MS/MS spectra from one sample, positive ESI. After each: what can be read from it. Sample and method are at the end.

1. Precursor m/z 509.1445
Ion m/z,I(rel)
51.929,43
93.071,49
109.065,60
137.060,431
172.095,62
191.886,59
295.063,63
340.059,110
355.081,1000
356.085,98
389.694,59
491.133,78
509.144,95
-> Fragment formulas: 491.133 C27H23O9+, 355.081 C19H15O7+, 137.060 C8H9O2+, 109.065 C7H9O+. Ion formula C27H25O10+; adduct and structure open. tR 243 s.

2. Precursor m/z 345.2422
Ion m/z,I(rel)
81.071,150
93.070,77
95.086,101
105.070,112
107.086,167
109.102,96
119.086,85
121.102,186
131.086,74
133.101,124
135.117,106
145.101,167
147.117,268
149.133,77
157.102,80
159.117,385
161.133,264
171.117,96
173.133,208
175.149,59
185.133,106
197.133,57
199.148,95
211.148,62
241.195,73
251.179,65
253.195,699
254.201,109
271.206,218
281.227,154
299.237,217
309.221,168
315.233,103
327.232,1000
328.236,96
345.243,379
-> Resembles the [M+H-H2O]+ spectrum of a known compound (CC1(C(=O)O)CCCC2(C)C1CCC13CC(CCC21)C1(CO)OC31, m/z 317.2111); the precursor differs by +C2H4. 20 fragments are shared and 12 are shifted. That gives C22H33O3+. The link is tentative. tR 244 s.

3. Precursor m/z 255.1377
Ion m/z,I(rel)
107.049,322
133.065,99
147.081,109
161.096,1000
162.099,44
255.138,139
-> Ion formula C17H19O2+; adduct and structure open. tR 250 s.

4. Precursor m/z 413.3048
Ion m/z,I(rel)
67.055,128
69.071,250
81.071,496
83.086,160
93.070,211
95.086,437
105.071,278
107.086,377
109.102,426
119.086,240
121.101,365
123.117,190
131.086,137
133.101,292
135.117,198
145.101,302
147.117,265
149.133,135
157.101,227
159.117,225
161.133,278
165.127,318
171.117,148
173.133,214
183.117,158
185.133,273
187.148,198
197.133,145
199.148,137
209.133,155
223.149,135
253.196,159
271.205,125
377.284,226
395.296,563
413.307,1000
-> Fragment formulas: 395.296 C27H39O2+, 81.071 C6H9+. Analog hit: 9-acetyl-17-hydroxy-10,14-dimethyl-20-oxahexacyclo[11.9.0.0<2,10>.0<4,9>.0<14, 19>.0<19,21>]docosane | CC(=O)C12CCCCC1CC1C3CC4OC45CC(O)CCC5(C)C3CCC12C | [M+H-H2O]+ | delta +44.0262 | +C2H4O. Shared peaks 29, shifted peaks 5. That gives C27H41O3+. The formula is firmer than the structure. tR 251 s.

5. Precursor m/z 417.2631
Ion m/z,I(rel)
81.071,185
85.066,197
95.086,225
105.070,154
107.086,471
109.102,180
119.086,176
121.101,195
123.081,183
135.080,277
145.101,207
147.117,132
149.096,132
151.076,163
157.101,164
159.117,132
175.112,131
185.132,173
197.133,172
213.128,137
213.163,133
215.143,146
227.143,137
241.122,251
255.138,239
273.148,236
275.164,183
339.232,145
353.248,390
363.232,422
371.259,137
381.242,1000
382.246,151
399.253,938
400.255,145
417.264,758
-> Ion formula C25H37O5+; adduct and structure open. Likely class: Prenol lipids. tR 252 s.

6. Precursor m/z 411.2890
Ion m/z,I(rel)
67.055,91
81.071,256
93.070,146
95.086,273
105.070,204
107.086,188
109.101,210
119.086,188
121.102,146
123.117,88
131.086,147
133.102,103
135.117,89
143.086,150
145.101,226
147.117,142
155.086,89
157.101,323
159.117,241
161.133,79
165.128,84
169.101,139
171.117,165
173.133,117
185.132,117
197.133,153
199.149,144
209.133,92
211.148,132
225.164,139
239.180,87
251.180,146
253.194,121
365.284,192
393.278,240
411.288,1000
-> Fragment formulas: 159.117 C12H15+, 157.101 C12H13+, 145.101 C11H13+, 109.101 C8H13+, 95.086 C7H11+, 81.071 C6H9+. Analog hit: Iloprost | CC#CCC(C)C(O)C=CC1C(O)CC2CC(=CCCCC(=O)O)CC21 | [M+H-H2O]+ | delta +68.0626 | +C5H8. (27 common, 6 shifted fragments) That gives C27H39O3+. The scaffold is a hypothesis. tR 258 s.

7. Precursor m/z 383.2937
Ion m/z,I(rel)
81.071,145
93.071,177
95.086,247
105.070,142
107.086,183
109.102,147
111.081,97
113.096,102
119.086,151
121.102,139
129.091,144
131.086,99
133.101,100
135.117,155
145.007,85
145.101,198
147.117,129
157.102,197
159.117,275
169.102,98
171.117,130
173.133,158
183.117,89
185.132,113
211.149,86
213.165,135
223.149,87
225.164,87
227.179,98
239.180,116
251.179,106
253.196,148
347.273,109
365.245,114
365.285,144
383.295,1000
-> Ion formula C26H39O2+; adduct and structure open. Likely class: Steroids and steroid derivatives. tR 260 s.

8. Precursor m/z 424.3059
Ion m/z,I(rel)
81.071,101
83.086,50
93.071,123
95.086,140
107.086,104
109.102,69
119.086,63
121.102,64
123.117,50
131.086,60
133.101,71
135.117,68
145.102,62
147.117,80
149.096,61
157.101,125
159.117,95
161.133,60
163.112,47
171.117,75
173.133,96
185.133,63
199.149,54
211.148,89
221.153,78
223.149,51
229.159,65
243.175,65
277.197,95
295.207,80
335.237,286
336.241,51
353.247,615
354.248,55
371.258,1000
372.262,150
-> Level 3: C24H38O5 | [M+NH4]+ | 3-Dehydrocholic acid or isomer | C1(O)CC2CC(=O)CCC2(C)C2CC(O)C3(C)C(C(C)CCC(=O)O)CCC3C12. Class: Steroids and steroid derivatives. tR 263 s.

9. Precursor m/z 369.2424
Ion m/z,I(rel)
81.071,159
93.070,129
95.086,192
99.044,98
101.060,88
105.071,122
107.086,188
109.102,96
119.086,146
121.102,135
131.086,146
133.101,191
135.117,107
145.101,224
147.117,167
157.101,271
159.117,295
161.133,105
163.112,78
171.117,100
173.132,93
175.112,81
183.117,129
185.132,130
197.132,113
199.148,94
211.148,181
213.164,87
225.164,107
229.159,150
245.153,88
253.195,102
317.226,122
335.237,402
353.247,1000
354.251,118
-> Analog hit: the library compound | CC(C=CC(=O)O)C1CCC2C3C(=O)CC4CC(O)CCC4(C)C3CCC12C | [M+H-H2O]+ | delta -2.0157 | -H2. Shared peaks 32, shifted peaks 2. That gives C24H33O3+. Treat the relationship as a lead only. tR 268 s.

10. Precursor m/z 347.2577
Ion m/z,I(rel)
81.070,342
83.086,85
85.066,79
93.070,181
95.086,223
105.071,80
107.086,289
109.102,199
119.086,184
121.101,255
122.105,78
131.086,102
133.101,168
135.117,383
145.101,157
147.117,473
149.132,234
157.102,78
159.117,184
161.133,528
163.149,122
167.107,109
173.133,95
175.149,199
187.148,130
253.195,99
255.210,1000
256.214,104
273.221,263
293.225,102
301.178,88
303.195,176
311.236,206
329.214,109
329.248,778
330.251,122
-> Ion formula C22H35O3+; adduct and structure open. Likely class: Steroids and steroid derivatives. tR 270 s.

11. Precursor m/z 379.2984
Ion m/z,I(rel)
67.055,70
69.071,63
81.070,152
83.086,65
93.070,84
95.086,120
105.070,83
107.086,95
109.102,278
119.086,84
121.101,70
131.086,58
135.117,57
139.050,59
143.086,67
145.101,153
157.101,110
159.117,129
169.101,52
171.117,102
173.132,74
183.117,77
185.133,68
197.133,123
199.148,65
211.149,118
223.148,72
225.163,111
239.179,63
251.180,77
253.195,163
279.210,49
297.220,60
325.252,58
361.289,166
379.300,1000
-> Ion formula C27H39O+; adduct and structure open. Likely class: Steroids and steroid derivatives. tR 272 s.

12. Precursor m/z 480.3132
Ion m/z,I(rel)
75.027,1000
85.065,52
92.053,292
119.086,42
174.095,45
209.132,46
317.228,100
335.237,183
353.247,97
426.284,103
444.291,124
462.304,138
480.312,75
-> Fragments: 462.304 C27H44NO3S+, 353.247 C24H33O2+, 335.237 C24H31O+, 317.228 C24H29+, 92.053 C3H10NS+, 75.027 C3H7S+. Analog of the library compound (CSCCNC1CCC2(C)C(C1)CC(O)C1C2CC(O)C2(C)C(C(C)CCC(=O)O)CCC12); mass difference -2.0157, -H2. 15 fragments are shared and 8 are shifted. That gives C27H45NO4S ([M+H]+). The link is tentative. tR 276 s.

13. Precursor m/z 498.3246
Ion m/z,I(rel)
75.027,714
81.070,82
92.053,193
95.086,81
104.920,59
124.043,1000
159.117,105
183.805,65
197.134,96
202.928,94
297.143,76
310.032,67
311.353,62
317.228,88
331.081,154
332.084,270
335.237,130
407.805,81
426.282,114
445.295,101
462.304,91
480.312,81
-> Ion formula C27H48NO5S+; adduct and structure open. Another ion of the same compound would help confirm this. tR 277 s.

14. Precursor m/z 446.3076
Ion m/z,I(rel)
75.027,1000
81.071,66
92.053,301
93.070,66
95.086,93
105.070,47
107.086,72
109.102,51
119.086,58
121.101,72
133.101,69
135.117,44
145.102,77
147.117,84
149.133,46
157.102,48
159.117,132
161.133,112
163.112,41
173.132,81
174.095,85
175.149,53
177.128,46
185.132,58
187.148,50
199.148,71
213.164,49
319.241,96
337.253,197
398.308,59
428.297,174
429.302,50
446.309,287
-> Fragment formulas: 337.253 C24H33O+, 161.133 C12H17+, 159.117 C12H15+, 95.086 C7H11+, 92.053 C3H10NS+, 75.027 C3H7S+. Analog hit: Met-bMCA | CSCCC(NC(=O)CCC(C)C1CCC2C3C(O)C(O)C4CC(O)CCC4(C)C3CCC12C)C(=O)O | [M+H-2H2O]+ | delta -58.0055 | -C2H2O2. 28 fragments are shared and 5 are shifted. That gives C27H44NO2S+. Treat the relationship as a lead only. tR 283 s.

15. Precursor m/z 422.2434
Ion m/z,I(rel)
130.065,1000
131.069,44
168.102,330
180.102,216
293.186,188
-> Ion C25H32N3O3+, likely [M+H]+ of C25H31N3O3; structure open. tR 293 s.

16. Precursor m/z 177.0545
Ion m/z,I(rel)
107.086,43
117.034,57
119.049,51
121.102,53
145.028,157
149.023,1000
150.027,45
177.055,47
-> Ion formula C10H9O3+; adduct and structure open. tR 300 s.
Ranked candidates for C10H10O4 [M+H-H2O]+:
Monoethyl phthalate, CCOC(=O)c1ccccc1C(=O)O 0.19
something else 0.81

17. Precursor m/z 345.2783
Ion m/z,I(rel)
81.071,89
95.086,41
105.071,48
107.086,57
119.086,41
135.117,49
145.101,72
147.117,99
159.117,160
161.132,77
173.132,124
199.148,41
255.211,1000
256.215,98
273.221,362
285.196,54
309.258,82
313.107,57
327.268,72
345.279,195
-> Ion formula C23H37O2+; adduct and structure open. Likely class: Steroids and steroid derivatives. tR 306 s.

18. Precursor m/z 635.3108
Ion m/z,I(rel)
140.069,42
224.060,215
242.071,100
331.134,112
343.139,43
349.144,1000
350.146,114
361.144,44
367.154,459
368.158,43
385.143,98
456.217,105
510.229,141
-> No annotation. tR 310 s.

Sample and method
Sample origin: Rattus norvegicus
Instrument: Q Exactive
Study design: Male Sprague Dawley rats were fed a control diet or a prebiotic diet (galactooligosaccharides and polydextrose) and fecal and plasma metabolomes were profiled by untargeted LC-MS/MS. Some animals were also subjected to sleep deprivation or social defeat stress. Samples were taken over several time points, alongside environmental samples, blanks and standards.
Sample: treatment: prebiotic diet (GOS and polydextrose); strain: Sprague Dawley; time: time point 3; method: C18 reverse phase, positive mode, Q Exactive; extract: methanol-water methanol-water (1:1); sleep: sleep deprivation; latitude and longitude as deposited: 42.06 N, 87.67 W; material: feces
Title: ONR Primary - Stool and Plasma
Tags: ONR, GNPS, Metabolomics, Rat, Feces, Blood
